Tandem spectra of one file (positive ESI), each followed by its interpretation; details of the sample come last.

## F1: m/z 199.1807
- 72.0450 (9) <C3H6NO+ loss of C8H17N>
- 74.0971 (100) <C4H12N+ loss of C7H11NO>
- 83.0859 (8) <C6H11+ loss of C5H12N2O>
- 100.0762 (28) <C5H10NO+ loss of C6H13N>
- 199.1803 (25) <C11H23N2O+ precursor>
Call: Likely formula C11H22N2O ([M+H]+, ion C11H23N2O+). Class: Organic carbonic acids and derivatives. Retention time: 0.1 min.
Ranked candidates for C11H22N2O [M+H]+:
- 3-cyclohexyl-1,1-diethylurea, CCN(CC)C(=O)NC1CCCCC1, p=0.20
- not listed, p=0.80

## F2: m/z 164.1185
- 55.0550 (3) <C4H7+ loss of C5H7N3>
- 65.8904 (2)
- 82.0658 (19) <C5H8N+ loss of C4H6N2>
- 91.0581 (4)
- 123.0921 (47) <C7H11N2+ loss of C2H3N>
- 164.1185 (100) <C9H14N3+ precursor>
Call: The ion is C9H14N3+. Retention time: 0.2 min.

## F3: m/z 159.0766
- 57.0706 (28) <C4H9+ loss of C2H2N2O3>
- 59.0611 (100) <C2H7N2+ loss of C4H4O3>
- 60.0449 (3)
- 73.0476 (21)
- 75.0267 (5)
- 76.0400 (7) <C2H6NO2+ loss of C4H5NO>
- 81.9861 (6)
- 83.0859 (5)
- 85.0404 (3)
- 91.0580 (59)
- 93.0370 (7)
- 97.9562 (5)
- 101.0237 (8) <C4H5O3+ loss of C2H6N2>
- 117.0657 (24) <C4H9N2O2+ loss of C2H2O>
- 119.0866 (4)
- 131.0855 (10)
- 135.0297 (4)
- 136.0431 (8)
- 149.0450 (35)
- 151.0245 (7)
- 159.0775 (4) <C6H11N2O3+ precursor>
Call: The ion is C6H11N2O3+. Retention time: 0.3 min.

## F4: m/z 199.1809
- 55.0550 (8) <C4H7+ loss of C7H16N2O>
- 69.0707 (14) <C5H9+ loss of C6H14N2O>
- 72.0451 (6) <C3H6NO+ loss of C8H17N>
- 74.0971 (100) <C4H12N+ loss of C7H11NO>
- 83.0860 (11) <C6H11+ loss of C5H12N2O>
- 84.9606 (3)
- 95.0861 (3)
- 97.1018 (4)
- 100.0762 (34) <C5H10NO+ loss of C6H13N>
- 148.9775 (9)
- 155.0144 (6)
- 174.0220 (3)
- 175.9874 (4)
- 194.9443 (5)
- 199.1812 (26) <C11H23N2O+ precursor>
Call: Likely formula C11H22N2O ([M+H]+, ion C11H23N2O+). Class: Organic carbonic acids and derivatives. Retention time: 0.6 min.
Ranked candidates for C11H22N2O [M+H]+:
- 3-cyclohexyl-1,1-diethylurea, CCN(CC)C(=O)NC1CCCCC1, p=0.20
- not listed, p=0.80

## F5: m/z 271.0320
- 68.0502 (5) <C4H6N+>
- 92.0501 (29) <C6H6N+ from *c1ccc(N)cc1>
- 108.0449 (45) <C6H6NO+ loss of C3H5N3OS2>
- 116.0281 (5) <C3H6N3S+ loss of C6H5NO2S>
- 156.0116 (100) <C6H6NO2S+ from *S(=O)(=O)c1ccc(N)cc1>
- 271.0322 (5) <C9H11N4O2S2+ precursor>
Call: Putatively sulfamethizole (C9H10N4O2S2, [M+H]+): Cc1nnc(NS(=O)(=O)c2ccc(N)cc2)s1 A positional isomer or stereoisomer could give the same spectrum. Retention time: 5.2 min.

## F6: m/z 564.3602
- 73.0655 (5) <C4H9O+>
- 87.0445 (11) <C4H7O2+>
- 89.0604 (100) <C4H9O2+ from *CCOCCO>
- 133.0862 (34) <C6H13O3+ from *CCOCCOCCO>
- 177.1120 (6) <C8H17O4+ from *CCOCCOCCOCCO>
- 257.0676 (4) <C11H13O7+>
- 258.7250 (4)
- 448.2046 (4)
Call: C24H50O13, seen as [M+NH4]+; assigned to dodecaethylene glycol, OCCOCCOCCOCCOCCOCCOCCOCCOCCOCCOCCOCCO. Class: Organooxygen compounds. Retention time: 5.6 min.
Ranked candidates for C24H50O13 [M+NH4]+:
- dodecaethylene glycol, OCCOCCOCCOCCOCCOCCOCCOCCOCCOCCOCCOCCO, p=0.95
- not listed, p=0.05

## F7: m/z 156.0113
- 65.0393 (29) <C5H5+ loss of CHNO2S>
- 68.0502 (20) <C4H6N+ loss of C2O2S>
- 70.9586 (23)
- 72.9379 (12)
- 79.0184 (4)
- 80.0500 (4)
- 88.9692 (7) <C2HO2S+ loss of C4H5N>
- 90.9482 (5)
- 92.0500 (87) <C6H6N+ from *c1ccc(N)cc1>
- 100.1124 (4)
- 108.0448 (100) <C6H6NO+ loss of OS>
- 110.0605 (30)
- 110.0717 (21)
- 111.9848 (17) <C4H2NOS+ loss of C2H4O>
- 113.9644 (4) <C3NO2S+ loss of C3H6>
- 120.0563 (4)
- 129.9952 (10)
- 132.9586 (35)
- 150.9690 (82)
- 156.0118 (5) <C6H6NO2S+ precursor>
Call: C6H7NO3S, seen as [M+H-H2O]+; assigned to Sulfanilic acid, Nc1ccc(S(=O)(=O)O)cc1. Retention time: 6.1 min.
Ranked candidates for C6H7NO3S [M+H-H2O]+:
- Sulfanilic acid, Nc1ccc(S(=O)(=O)O)cc1, p=1.00
- not listed, p=0.00

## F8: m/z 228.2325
- 60.0453 (14) <C2H6NO+ loss of C12H24>
- 69.0705 (4) <C5H9+ loss of C9H21NO>
- 81.0702 (4) <C6H9+ loss of C8H21NO>
- 83.0861 (5) <C6H11+ loss of C8H19NO>
- 95.0862 (11) <C7H11+ loss of C7H19NO>
- 109.1016 (5) <C8H13+ loss of C6H17NO>
- 131.9742 (4)
- 214.7895 (4)
- 222.9575 (4)
- 223.9545 (6)
- 228.2324 (100) <C14H30NO+ precursor>
Call: The ion is C14H30NO+. Retention time: 6.1 min.
Ranked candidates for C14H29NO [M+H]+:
- 1-aminotetradecan-2-one, CCCCCCCCCCCCC(=O)CN, p=0.14
- not listed, p=0.86

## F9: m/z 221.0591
- 108.0687 (7) <C6H8N2+•>
- 185.0824 (20) <C10H9N4+ loss of HCl>
- 186.0902 (65) <C10H10N4+•>
- 221.0591 (100) <C10H10ClN4+ precursor>
Call: Likely formula C10H9ClN4 ([M+H]+, ion C10H10ClN4+). Retention time: 6.1 min.
Ranked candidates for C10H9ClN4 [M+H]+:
- 4-N-(6-chloropyridazin-3-yl)benzene-1,4-diamine, Nc1ccc(Nc2ccc(Cl)nn2)cc1, p=0.29
- 4-N-(5-chloropyrimidin-2-yl)benzene-1,4-diamine, Nc1ccc(Nc2ncc(Cl)cn2)cc1, p=0.04
- Nc1ccc(Nc2nccc(Cl)n2)cc1 (in silico), p=0.03
- not listed, p=0.64

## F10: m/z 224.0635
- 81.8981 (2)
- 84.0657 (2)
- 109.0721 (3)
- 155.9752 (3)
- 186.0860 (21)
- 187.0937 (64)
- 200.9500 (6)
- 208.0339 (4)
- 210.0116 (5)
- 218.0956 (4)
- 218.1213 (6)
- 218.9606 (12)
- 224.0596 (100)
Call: Unassigned. Retention time: 6.1 min.

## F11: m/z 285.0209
- 68.0502 (5) <C4H6N+>
- 92.0500 (30) <C6H6N+ from *c1ccc(N)cc1>
- 108.0448 (46) <C6H6NO+ loss of C4H4ClN3OS>
- 110.0605 (3) <C6H8NO+ loss of C4H2ClN3OS>
- 130.0169 (4) <C4H5ClN3+ from *Nc1ccc(Cl)nn1>
- 156.0115 (100) <C6H6NO2S+ from *S(=O)(=O)c1ccc(N)cc1>
- 285.0209 (5) <C10H10ClN4O2S+ precursor>
Call: [M+H]+, C10H9ClN4O2S, Nc1ccc(S(=O)(=O)Nc2ccc(Cl)nn2)cc1, Sulfachloropyridazine [level 2]. Compound class: Benzenoids / Benzene and substituted derivatives. Retention time: 6.1 min.

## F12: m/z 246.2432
- 57.0705 (3) <C4H9+ loss of C10H23NO2>
- 70.0660 (5)
- 71.0860 (1) <C5H11+ loss of C9H21NO2>
- 85.1017 (1) <C6H13+ loss of C8H19NO2>
- 88.0764 (13)
- 102.0917 (4)
- 106.0867 (10)
- 194.8756 (1)
- 202.2166 (2) <C12H28NO+ loss of C2H4O>
- 204.9667 (1)
- 207.8869 (2)
- 208.8822 (5)
- 224.1781 (1)
- 225.8970 (3)
- 226.8935 (11)
- 228.2320 (7)
- 246.2430 (100) <C14H32NO2+ precursor>
Call: The ion is C14H32NO2+. Retention time: 7.5 min.

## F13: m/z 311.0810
- 68.0502 (4) <C4H6N+>
- 92.0501 (28) <C6H6N+>
- 108.0448 (50) <C6H6NO+>
- 127.0504 (4) <C5H7N2O2+ loss of C7H8N2O2S>
- 154.0614 (5) <C6H8N3O2+ loss of C6H7NO2S>
- 155.0691 (8)
- 156.0116 (81) <C6H6NO2S+ loss of C6H9N3O2>
- 156.0769 (100) <C6H10N3O2+ loss of C6H5NO2S>
- 173.0586 (6)
- 218.0232 (14) <C6H8N3O4S+ loss of C6H7N>
- 230.0800 (5)
- 245.1035 (23) <C12H13N4O2+ loss of H2O2S>
- 311.0809 (69) <C12H15N4O4S+ precursor>
Call: Putatively Sulfadimethoxine (C12H14N4O4S, [M+H]+): COc1cc(NS(=O)(=O)c2ccc(N)cc2)nc(OC)n1 The spectrum does not separate it from Sulfadoxine (COc1ncnc(NS(=O)(=O)c2ccc(N)cc2)c1OC). (Benzene and substituted derivatives). Retention time: 7.6 min.

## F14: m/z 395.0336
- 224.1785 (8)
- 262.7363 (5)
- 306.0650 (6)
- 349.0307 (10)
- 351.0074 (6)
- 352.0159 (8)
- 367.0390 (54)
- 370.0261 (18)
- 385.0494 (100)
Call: No annotation. Retention time: 7.7 min.

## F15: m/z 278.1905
- 58.0659 (8) <C3H8N+ dimethyliminium>
- 84.0815 (18) <C5H10N+ loss of C15H14>
- 91.0549 (67) <C7H7+ benzyl/tropylium>
- 105.0704 (55) <C8H9+ loss of C12H15N>
- 117.0703 (48) <C9H9+ loss of C11H15N>
- 129.0703 (7) <C10H9+ loss of C10H15N>
- 141.0700 (3) <C11H9+ loss of C9H15N>
- 155.0858 (16) <C12H11+ loss of C8H13N>
- 178.0779 (6)
- 179.0859 (8) <C14H11+ loss of C6H13N>
- 191.0858 (30) <C15H11+ loss of C5H13N>
- 193.1014 (4) <C15H13+ loss of C5H11N>
- 204.0937 (5)
- 205.1016 (16) <C16H13+ from *C=C1c2ccccc2CCc2ccccc21>
- 207.1174 (2) <C16H15+ from *C=C1c2ccccc2CCc2ccccc21>
- 218.1094 (16) <C17H14+•>
- 233.1328 (71) <C18H17+ loss of C2H7N>
- 278.1906 (100) <C20H24N+ precursor>
Call: Neutral formula C20H23N ([M+H]+); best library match Amitriptyline, SMILES CN(C)CCC=C1c2ccccc2CCc2ccccc21. Compound class: Benzenoids / Dibenzocycloheptenes. Retention time: 7.8 min.

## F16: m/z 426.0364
- 108.0449 (20) <C6H6NO+>
- 116.0280 (7) <C3H6N3S+>
- 156.0117 (100) <C6H6NO2S+>
- 156.0806 (10) <C11H10N+>
- 183.0923 (6)
- 222.2407 (4)
- 247.0535 (5)
- 275.0598 (4) <C12H11N4O2S+ loss of C3H5NO2S2>
- 311.0174 (3)
- 329.0282 (16)
Call: Likely formula C15H15N5O4S3 ([M+H]+, ion C15H16N5O4S3+). Class: Benzene and substituted derivatives. Retention time: 7.8 min.
Ranked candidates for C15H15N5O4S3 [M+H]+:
- Cc1nnc(NS(=O)(=O)c2ccc(NS(=O)(=O)c3ccc(N)cc3)cc2)s1 (in silico), p=0.22
- not listed, p=0.78

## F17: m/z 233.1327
- 91.0548 (64) <C7H7+ loss of C11H10>
- 105.0704 (32) <C8H9+ loss of C10H8>
- 117.0702 (24) <C9H9+ loss of C9H8>
- 129.0701 (4) <C10H9+ loss of C8H8>
- 141.0699 (3)
- 155.0858 (12) <C12H11+ loss of C6H6>
- 178.0779 (6)
- 191.0858 (23) <C15H11+ loss of C3H6>
- 192.0936 (3)
- 203.0858 (5) <C16H11+ loss of C2H6>
- 204.0937 (9) <C16H12+•>
- 205.1014 (17) <C16H13+ loss of C2H4>
- 218.1093 (26) <C17H14+•>
- 233.1327 (100) <C18H17+ precursor>
Call: The ion is C18H17+. Retention time: 7.8 min.

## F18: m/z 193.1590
- 50.0554 (4)
- 67.0548 (9) <C5H7+ loss of C8H14O>
- 69.0707 (35) <C5H9+ loss of C8H12O>
- 72.8910 (5)
- 95.0860 (11) <C7H11+ loss of C6H10O>
- 107.0860 (6) <C8H11+ loss of C5H10O>
- 107.9604 (8)
- 109.1016 (12) <C8H13+ loss of C5H8O>
- 111.1170 (7) <C8H15+ loss of C5H6O>
- 115.0548 (7)
- 119.0866 (7) <C9H11+ loss of C4H10O>
- 121.1012 (6) <C9H13+ loss of C4H8O>
- 123.0810 (9) <C8H11O+ loss of C5H10>
- 133.1016 (9) <C10H13+ loss of C3H8O>
- 135.1162 (6)
- 137.0964 (57) <C9H13O+ loss of C4H8>
- 170.9737 (5)
- 175.1487 (10) <C13H19+ loss of H2O>
- 188.9247 (9)
- 193.1587 (100) <C13H21O+ precursor>
Call: The ion is C13H21O+. Retention time: 7.9 min.

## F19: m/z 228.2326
- 53.9324 (4)
- 55.0550 (4) <C4H7+ loss of C10H23NO>
- 60.0451 (11) <C2H6NO+ loss of C12H24>
- 71.0860 (5) <C5H11+ loss of C9H19NO>
- 76.9648 (3)
- 81.0705 (6) <C6H9+ loss of C8H21NO>
- 83.0859 (4) <C6H11+ loss of C8H19NO>
- 95.0857 (12) <C7H11+ loss of C7H19NO>
- 97.1010 (3) <C7H13+ loss of C7H17NO>
- 109.1018 (6) <C8H13+ loss of C6H17NO>
- 223.0058 (4)
- 224.1843 (8)
- 228.2326 (100) <C14H30NO+ precursor>
Call: The ion is C14H30NO+. Retention time: 8.0 min.

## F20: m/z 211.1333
- 71.0499 (14) <C4H7O+ loss of C8H12O2>
- 95.0860 (5) <C7H11+ loss of C5H8O3>
- 107.0861 (4) <C8H11+ loss of C4H8O3>
- 111.0444 (21) <C6H7O2+ loss of C6H12O>
- 113.0599 (3)
- 113.9640 (3)
- 123.0808 (100) <C8H11O+ loss of C4H8O2>
- 125.0965 (16) <C8H13O+ loss of C4H6O2>
- 127.0757 (4)
- 141.0909 (6) <C8H13O2+ loss of C4H6O>
- 146.9742 (4)
- 151.1120 (13) <C10H15O+ loss of C2H4O2>
- 153.0913 (81) <C9H13O2+ loss of C3H6O>
- 164.9849 (9)
- 165.1277 (9) <C11H17O+ loss of CH2O2>
- 169.9909 (4)
- 188.0008 (8)
- 193.1228 (6) <C12H17O2+ loss of H2O>
- 211.1331 (87) <C12H19O3+ precursor>
Call: The ion is C12H19O3+. Retention time: 8.2 min.

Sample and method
Acquired on: Q Exactive HF
Study design: Method validation of native metabolomics, where chymotrypsin is infused post-column to detect protein-small molecule binding. Runs include a cyanobacterial crude extract, blanks, QC and standards or purified compounds tested for binding.
Run type: pooled QC
Dataset: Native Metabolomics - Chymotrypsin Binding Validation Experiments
